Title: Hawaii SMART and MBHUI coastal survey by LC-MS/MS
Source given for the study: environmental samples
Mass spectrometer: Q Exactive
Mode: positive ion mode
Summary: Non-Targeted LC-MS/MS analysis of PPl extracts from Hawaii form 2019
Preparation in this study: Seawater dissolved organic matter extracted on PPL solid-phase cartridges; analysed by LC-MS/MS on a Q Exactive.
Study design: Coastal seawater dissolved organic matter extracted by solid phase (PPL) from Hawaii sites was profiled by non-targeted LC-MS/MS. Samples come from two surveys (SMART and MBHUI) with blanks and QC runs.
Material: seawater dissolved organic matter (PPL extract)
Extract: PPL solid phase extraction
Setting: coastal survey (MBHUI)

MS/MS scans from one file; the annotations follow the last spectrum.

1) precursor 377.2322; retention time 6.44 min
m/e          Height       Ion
197.1325     84           C15H17+
211.1481     25           C16H19+
213.1275     34           C15H17O+
215.1431     63           C15H19O+
239.1432     23
239.1794     37           C18H23+
257.1541     34           C17H21O2+
257.1901     100          C18H25O+
281.1891     28
299.2001     52
2) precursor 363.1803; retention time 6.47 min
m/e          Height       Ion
81.0705      43           C6H9+
119.0858     31           C9H11+
157.1014     36           C12H13+
171.1169     31           C13H15+
281.1540     38           C19H21O2+ (loss of CH6O4)
299.1642     70           C19H23O3+ (loss of CH2O2 + H2O)
317.1754     39           C19H25O4+ (loss of CH2O2)
327.1595     53           C20H23O4+ (loss of 2 H2O)
345.1703     66           C20H25O5+ (loss of H2O)
363.1804     100          C20H27O6+ precursor
3) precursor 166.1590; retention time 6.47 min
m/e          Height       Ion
79.0548      6            C6H7+ (loss of C5H13N)
81.0705      9            C6H9+ (loss of C5H11N)
82.0657      6            C5H8N+ (loss of C6H12)
93.0704      13           C7H9+ (loss of C4H11N)
96.0813      7            C6H10N+ (loss of C5H10)
107.0859     10           C8H11+ (loss of C3H9N)
110.0969     5            C7H12N+ (loss of C4H8)
121.1015     5            C9H13+ (loss of C2H7N)
149.1324     7            C11H17+ (loss of NH3)
166.1591     100          C11H20N+ precursor
4) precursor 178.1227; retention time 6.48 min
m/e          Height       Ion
83.0861      29           C6H11+ (loss of C5H5NO)
86.0606      6            C4H8NO+ (loss of C7H8)
97.1016      42           C7H13+ (loss of C4H3NO)
100.0761     7            C5H10NO+ (loss of C6H6)
100.1125     7
105.0339     100          C7H5O+ (loss of C4H11N)
107.0859     6            C8H11+ (loss of C3H5NO)
125.0963     18           C8H13O+ (loss of C3H3N)
142.1227     6
178.1226     59           C11H16NO+ precursor
5) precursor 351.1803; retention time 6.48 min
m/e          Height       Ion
107.0859     47           C8H11+
119.0857     54           C9H11+
133.1013     46           C10H13+
171.1165     45           C13H15+
227.1428     42           C16H19O+
269.1535     54           C18H21O2+ (loss of CH6O4)
287.1643     72           C18H23O3+ (loss of CH2O2 + H2O)
315.1588     67
333.1699     86           C19H25O5+ (loss of H2O)
351.1803     100          C19H27O6+ precursor
6) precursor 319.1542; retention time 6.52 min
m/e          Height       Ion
145.1014     31           C11H13+
157.1012     29           C12H13+
171.1167     40           C13H15+
185.1323     30           C14H17+
255.1376     42
259.1331     32           C16H19O3+ (loss of C2H4O2)
273.1492     49           C17H21O3+ (loss of CH2O2)
301.1442     67           C18H21O4+ (loss of H2O)
301.1802     41
319.1544     100          C18H23O5+ precursor
7) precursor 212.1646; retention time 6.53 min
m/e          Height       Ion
81.0704      32           C6H9+
83.0861      40           C6H11+
93.0703      33           C7H9+
107.0858     29           C8H11+
121.1013     19           C9H13+ (loss of C3H9NO2)
149.1324     73           C11H17+ (loss of CH5NO2)
166.1590     100          C11H20N+ (loss of CH2O2)
167.1429     22           C11H19O+ (loss of CH3NO)
194.1538     18           C12H20NO+ (loss of H2O)
212.1643     89           C12H22NO2+ precursor
8) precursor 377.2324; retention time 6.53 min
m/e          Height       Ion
197.1325     79           C15H17+
211.1484     28           C16H19+
213.1277     34           C15H17O+
215.1433     49           C15H19O+
239.1799     38           C18H23+
257.1541     36           C17H21O2+
257.1904     100          C18H25O+
299.2009     57           C20H27O2+ (loss of C2H6O3)
331.1545     29
359.1470     28
9) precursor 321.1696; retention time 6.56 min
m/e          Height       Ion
119.0858     31           C9H11+
159.1169     30           C12H15+
215.1427     30
243.1375     33
257.1534     46
261.1489     33           C16H21O3+ (loss of C2H4O2)
275.1643     47           C17H23O3+ (loss of CH2O2)
285.1484     37           C18H21O3+ (loss of 2 H2O)
303.1593     75           C18H23O4+ (loss of H2O)
321.1699     100          C18H25O5+ precursor
10) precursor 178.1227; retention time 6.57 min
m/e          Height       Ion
81.0705      2
83.0861      8            C6H11+ (loss of C5H5NO)
86.0607      2
95.0496      3
97.1017      12           C7H13+ (loss of C4H3NO)
100.0761     4
105.0339     100          C7H5O+ (loss of C4H11N)
125.0962     6            C8H13O+ (loss of C3H3N)
178.1226     62           C11H16NO+ precursor
11) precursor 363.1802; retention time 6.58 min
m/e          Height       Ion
81.0705      29           C6H9+
119.0857     29           C9H11+
257.1536     37           C17H21O2+
271.1696     33           C18H23O2+ (loss of C2H4O4)
281.1539     29           C19H21O2+ (loss of CH6O4)
299.1644     54           C19H23O3+ (loss of CH2O2 + H2O)
317.1749     42           C19H25O4+ (loss of CH2O2)
327.1594     48           C20H23O4+ (loss of 2 H2O)
345.1701     78           C20H25O5+ (loss of H2O)
363.1801     100          C20H27O6+ precursor
12) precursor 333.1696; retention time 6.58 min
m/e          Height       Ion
81.0705      29           C6H9+
107.0860     30           C8H11+
145.1012     29           C11H13+
227.1433     33           C16H19O+
269.1540     44           C18H21O2+ (loss of CH2O2 + H2O)
287.1650     41           C18H23O3+ (loss of CH2O2)
297.1488     34           C19H21O3+ (loss of 2 H2O)
315.1595     60           C19H23O4+ (loss of H2O)
315.1966     34
333.1695     100          C19H25O5+ precursor

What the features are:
1 (377.2322): Ion C22H33O5+, likely [M+H]+ of C22H32O5; structure open.
2 (363.1803): Ion C20H27O6+, likely [M+H]+ of C20H26O6; structure open. Estimated probability 0.92.
3 (166.1590): The ion is C11H20N+. Possibly formed in the source. Estimated probability 0.98.
4 (178.1227): The ion is C11H16NO+. Estimated probability 1.00.
5 (351.1803): Ion C19H27O6+, likely [M+H]+ of C19H26O6; structure open. Estimated probability 0.91.
6 (319.1542): The ion is C18H23O5+. Possibly formed in the source. Estimated probability 1.00.
7 (212.1646): The ion is C12H22NO2+.
Chance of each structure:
- azacyclotridecane-2,13-dione, O=C1CCCCCCCCCCC(=O)N1 as [M+H]+, p=16%
- 12-amino-12-oxododecanoic acid, NC(=O)CCCCCCCCCCC(=O)O as [M+H-H2O]+ (in silico), p=9%
- something else, p=75%
8 (377.2324): Tentative composition C22H33O5+. Estimated probability 0.78.
9 (321.1696): Ion C18H25O5+, likely [M+H]+ of C18H24O5; structure open. Estimated probability 0.90.
10 (178.1227): The ion is C11H16NO+. Estimated probability 1.00.
11 (363.1802): Ion C20H27O6+, likely [M+H]+ of C20H26O6; structure open.
12 (333.1696): The ion is C19H25O5+. Estimated probability 1.00.
